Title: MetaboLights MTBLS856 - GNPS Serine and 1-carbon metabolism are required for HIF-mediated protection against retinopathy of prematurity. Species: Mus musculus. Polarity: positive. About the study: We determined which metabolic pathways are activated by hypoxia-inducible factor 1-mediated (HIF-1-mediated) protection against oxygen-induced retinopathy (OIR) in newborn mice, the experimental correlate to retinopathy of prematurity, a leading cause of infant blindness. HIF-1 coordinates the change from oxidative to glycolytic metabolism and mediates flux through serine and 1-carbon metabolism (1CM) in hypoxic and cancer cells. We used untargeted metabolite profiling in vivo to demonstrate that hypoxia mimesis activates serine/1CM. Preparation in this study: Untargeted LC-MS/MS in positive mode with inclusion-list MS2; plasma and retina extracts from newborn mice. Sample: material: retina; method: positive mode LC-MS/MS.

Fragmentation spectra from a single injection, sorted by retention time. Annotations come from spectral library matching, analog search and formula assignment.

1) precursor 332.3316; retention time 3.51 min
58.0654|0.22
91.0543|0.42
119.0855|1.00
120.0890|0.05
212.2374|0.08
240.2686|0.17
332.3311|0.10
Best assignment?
Ion formula probably C23H42N+.

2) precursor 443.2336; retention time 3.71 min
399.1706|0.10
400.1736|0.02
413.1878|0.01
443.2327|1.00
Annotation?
Ion formula C28H31N2O3+; adduct and structure open. Likely class: Benzopyrans.

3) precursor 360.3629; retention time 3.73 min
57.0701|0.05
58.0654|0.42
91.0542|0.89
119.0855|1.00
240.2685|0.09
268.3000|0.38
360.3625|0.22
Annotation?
Ion formula C25H46N+; adduct and structure open. Likely class: Benzene and substituted derivatives.

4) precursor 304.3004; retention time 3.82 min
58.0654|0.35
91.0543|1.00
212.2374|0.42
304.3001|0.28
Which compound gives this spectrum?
Benzododecinium, CCCCCCCCCCCC[N+](C)(C)Cc1ccccc1 or a close isomer (C21H38N, [M]+). Likely class: Benzene and substituted derivatives.
Chance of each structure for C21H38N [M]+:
- Benzododecinium, CCCCCCCCCCCC[N+](C)(C)Cc1ccccc1 (96%)
- none of these (4%)

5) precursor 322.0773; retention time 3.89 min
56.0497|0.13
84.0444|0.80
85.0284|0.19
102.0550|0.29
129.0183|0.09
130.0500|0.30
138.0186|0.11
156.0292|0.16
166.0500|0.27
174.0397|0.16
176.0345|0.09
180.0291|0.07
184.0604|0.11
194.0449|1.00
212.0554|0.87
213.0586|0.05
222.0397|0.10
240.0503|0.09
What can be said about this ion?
C11H16NO10+; most likely C11H15NO10 as [M+H]+. No structure assigned. Likely class: Carboxylic acids and derivatives.
Chance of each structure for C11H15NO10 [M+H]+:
- O=C(O)CCC(NC(=O)CC(O)(CC(=O)O)C(=O)O)C(=O)O (30%)
- O=C(O)CCC(NC(=O)C(O)(CC(=O)O)CC(=O)O)C(=O)O (23%)
- NC(CCC(=O)O)C(=O)OC(CC(=O)O)(CC(=O)O)C(=O)O (5%)
- none of these (42%)

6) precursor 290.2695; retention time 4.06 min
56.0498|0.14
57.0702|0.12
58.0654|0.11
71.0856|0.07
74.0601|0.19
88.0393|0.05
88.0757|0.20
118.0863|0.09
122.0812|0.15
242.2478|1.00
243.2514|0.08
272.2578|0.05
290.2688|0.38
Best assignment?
Assigned ions: 242.2478 C15H32NO+, 88.0757 C4H10NO+, 74.0601 C3H8NO+. Ion formula C16H36NO3+; adduct and structure open. Likely class: Organonitrogen compounds.

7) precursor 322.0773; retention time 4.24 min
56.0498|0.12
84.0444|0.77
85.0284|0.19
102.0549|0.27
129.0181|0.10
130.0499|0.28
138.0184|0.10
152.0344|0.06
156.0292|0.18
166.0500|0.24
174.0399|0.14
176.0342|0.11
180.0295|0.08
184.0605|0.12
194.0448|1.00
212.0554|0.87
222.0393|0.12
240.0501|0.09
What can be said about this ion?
C11H16NO10+; most likely C11H15NO10 as [M+H]+. No structure assigned. Likely class: Carboxylic acids and derivatives.
Chance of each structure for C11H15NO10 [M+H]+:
- O=C(O)CCC(NC(=O)CC(O)(CC(=O)O)C(=O)O)C(=O)O (30%)
- O=C(O)CCC(NC(=O)C(O)(CC(=O)O)CC(=O)O)C(=O)O (23%)
- NC(CCC(=O)O)C(=O)OC(CC(=O)O)(CC(=O)O)C(=O)O (5%)
- none of these (42%)

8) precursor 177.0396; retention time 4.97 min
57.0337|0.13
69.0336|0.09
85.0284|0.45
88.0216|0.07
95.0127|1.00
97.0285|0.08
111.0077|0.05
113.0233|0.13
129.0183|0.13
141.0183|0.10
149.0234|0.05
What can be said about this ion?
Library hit: Ascorbic acid; C6H8O6; [M+H]+; O=C1OC(C(O)CO)C(O)=C1O. The spectrum does not separate it from OCC(O)c1oc(O)c(O)c1O. (Organoheterocyclic compounds / Dihydrofurans)

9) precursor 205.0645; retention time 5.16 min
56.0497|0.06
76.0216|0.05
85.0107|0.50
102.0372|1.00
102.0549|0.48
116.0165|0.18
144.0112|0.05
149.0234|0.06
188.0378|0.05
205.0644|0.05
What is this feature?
Peaks explained: 188.0378 C7H10NO3S+, 144.0112 C5H6NO2S+, 116.0165 C4H6NOS+, 102.0549 C4H8NO2+, 102.0372 C4H8NS+, 85.0107 C4H5S+. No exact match. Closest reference: Cys-gly, NC(CS)C(=O)NCC(=O)O ([M+H]+ 179.0485), shifted by +26.0157 (+C2H2). So [M+H]+ of C7H12N2O3S. The scaffold is a hypothesis.

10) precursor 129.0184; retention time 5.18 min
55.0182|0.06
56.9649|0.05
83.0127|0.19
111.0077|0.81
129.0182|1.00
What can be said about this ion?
Fragment formulas: 111.0077 C5H3O3+, 83.0127 C4H3O2+, 55.0182 C3H3O+. Ion formula C5H5O4+; adduct and structure open. Possibly formed in the source.

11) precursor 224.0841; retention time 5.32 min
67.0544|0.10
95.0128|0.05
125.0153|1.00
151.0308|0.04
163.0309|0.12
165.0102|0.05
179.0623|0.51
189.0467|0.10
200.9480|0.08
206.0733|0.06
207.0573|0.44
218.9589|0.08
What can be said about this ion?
Ion formula C12H15ClNO+; adduct and structure open. Likely class: Benzene and substituted derivatives.

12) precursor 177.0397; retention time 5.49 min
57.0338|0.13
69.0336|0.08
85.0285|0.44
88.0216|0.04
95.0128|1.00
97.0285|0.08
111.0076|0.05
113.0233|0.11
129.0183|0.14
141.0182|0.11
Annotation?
Putatively Ascorbic acid (C6H8O6, [M+H]+): O=C1OC(C(O)CO)C(O)=C1O Alternative with the same formula: OCC(O)c1oc(O)c(O)c1O. (Dihydrofurans)

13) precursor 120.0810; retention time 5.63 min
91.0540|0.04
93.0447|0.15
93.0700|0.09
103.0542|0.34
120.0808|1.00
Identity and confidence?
Ion formula C8H10N+; adduct and structure open.

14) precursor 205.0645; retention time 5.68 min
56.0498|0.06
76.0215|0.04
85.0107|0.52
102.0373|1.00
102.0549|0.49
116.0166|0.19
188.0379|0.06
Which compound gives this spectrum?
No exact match. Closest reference: Cys-gly, NC(CS)C(=O)NCC(=O)O ([M+H]+ 179.0485), shifted by +26.0157 (+C2H2). Ion C7H13N2O3S+, neutral C7H12N2O3S. Likely change: C2H2 more (two carbons and a double bond). The formula is firmer than the structure.

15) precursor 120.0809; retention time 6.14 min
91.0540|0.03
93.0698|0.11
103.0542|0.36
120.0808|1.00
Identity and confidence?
Ion formula C8H10N+; adduct and structure open.

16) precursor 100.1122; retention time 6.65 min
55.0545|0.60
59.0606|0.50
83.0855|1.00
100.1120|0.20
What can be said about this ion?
Ion formula C6H14N+; adduct and structure open. Likely class: Organonitrogen compounds.

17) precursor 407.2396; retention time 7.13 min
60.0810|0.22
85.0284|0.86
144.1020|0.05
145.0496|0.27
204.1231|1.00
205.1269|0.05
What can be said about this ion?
Fragments: 204.1231 C9H18NO4+, 145.0496 C6H9O4+, 85.0284 C4H5O2+, 60.0810 C3H10N+. Ion formula C18H35N2O8+; adduct and structure open.

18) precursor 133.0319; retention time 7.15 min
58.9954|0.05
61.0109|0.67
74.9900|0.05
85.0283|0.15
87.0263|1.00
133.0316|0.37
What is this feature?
C5H9O2S+; most likely C5H8O2S as [M+H]+. No structure assigned.
Chance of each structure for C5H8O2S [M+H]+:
- 3-methylsulfanyloxolan-2-one, CSC1CCOC1=O (42%)
- none of these (58%)

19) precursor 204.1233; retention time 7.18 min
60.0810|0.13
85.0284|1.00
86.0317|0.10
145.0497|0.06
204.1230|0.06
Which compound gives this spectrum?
[M]+, C9H18NO4, CC(=O)OC(CC(=O)O)C[N+](C)(C)C, Acetylcarnitine [level 2] Lipid shorthand: CAR 2:0. (Lipids and lipid-like molecules / Fatty Acyls)

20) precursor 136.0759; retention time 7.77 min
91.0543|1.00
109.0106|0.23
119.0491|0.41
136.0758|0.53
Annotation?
Ion formula C8H10NO+; adduct and structure open. Possibly formed in the source.

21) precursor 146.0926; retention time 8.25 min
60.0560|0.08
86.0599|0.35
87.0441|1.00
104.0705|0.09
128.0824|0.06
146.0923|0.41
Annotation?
Neutral formula C5H11N3O2 ([M+H]+); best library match 4-guanidinobutanoic acid, SMILES N=C(N)NCCCC(=O)O. Belongs to Organic acids and derivatives > Carboxylic acids and derivatives.

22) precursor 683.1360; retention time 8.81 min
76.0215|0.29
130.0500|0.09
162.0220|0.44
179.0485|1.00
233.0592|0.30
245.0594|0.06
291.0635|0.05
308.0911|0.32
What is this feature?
Unassigned.

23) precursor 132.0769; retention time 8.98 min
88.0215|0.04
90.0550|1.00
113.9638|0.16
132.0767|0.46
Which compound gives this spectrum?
C4H10N3O2+; most likely C4H9N3O2 as [M+H]+. No structure assigned. Likely class: Carboxylic acids and derivatives.
Chance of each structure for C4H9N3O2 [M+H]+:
- Creatine, CN(CC(=O)O)C(=N)N (32%)
- 2-carbamimidamidopropanoic acid, CC(NC(=N)N)C(=O)O (3%)
- none of these (65%)

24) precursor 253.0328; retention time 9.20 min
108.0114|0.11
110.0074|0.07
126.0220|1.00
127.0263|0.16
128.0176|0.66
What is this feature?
Unassigned.

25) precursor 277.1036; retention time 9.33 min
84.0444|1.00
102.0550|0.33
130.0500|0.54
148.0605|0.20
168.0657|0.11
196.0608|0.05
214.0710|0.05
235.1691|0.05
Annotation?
[M+H]+ of .gamma.-Glutamyl-L-glutamic Acid (C10H16N2O7); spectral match. NC(CCC(=O)NC(CCC(=O)O)C(=O)O)C(=O)O. Belongs to Organic acids and derivatives > Carboxylic acids and derivatives.

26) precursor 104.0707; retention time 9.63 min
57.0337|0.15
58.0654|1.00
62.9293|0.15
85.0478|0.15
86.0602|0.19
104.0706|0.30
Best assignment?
C4H10NO2+; most likely C4H9NO2 as [M+H]+. No structure assigned.
Chance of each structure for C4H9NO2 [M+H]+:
- 3-aminoisobutanoic acid, CC(CN)C(=O)O (27%)
- none of these (73%)

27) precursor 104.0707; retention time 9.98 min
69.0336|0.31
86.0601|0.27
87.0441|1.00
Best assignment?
Level 2: gamma-Aminobutyric acid | C4H9NO2 | [M+H]+ | NCCCC(=O)O Alternative with the same formula: 3-aminoisobutanoic acid (CC(CN)C(=O)O). (Carboxylic acids and derivatives)

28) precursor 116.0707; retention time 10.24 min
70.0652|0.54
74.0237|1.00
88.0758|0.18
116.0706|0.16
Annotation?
Assigned ions: 88.0758 C4H10NO+, 74.0237 C2H4NO2+, 70.0652 C4H8N+. C5H10NO2+; most likely C5H9NO2 as [M+H]+. No structure assigned. Likely class: Carboxylic acids and derivatives.
Chance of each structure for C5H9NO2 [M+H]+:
- 3-amino-5-methyloxolan-2-one, CC1CC(N)C(=O)O1 (22%)
- none of these (78%)

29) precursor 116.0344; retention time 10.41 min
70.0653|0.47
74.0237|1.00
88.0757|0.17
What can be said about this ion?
Ion formula C4H6NO3+; adduct and structure open.
